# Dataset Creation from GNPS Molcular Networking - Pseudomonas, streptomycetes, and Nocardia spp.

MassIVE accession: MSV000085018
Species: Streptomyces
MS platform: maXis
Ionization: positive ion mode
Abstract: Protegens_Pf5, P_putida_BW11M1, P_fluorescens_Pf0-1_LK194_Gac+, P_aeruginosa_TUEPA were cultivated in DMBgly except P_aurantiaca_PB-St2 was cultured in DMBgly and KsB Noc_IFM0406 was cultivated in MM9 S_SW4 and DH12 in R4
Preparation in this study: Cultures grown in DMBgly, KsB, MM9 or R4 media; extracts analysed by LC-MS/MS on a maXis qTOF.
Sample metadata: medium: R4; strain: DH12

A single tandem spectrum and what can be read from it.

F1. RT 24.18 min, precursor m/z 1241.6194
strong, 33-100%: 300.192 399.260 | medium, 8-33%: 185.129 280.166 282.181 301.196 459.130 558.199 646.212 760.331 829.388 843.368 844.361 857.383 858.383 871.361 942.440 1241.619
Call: Ion C61H85N12O16+, likely [M+H]+ of C61H84N12O16; structure open. (p = 0.93).
Assigned peaks: 1241.619 = C61H85N12O16+ precursor; 300.192 = C14H26N3O4+; 280.166 = C14H22N3O3+; 185.129 = C9H17N2O2+
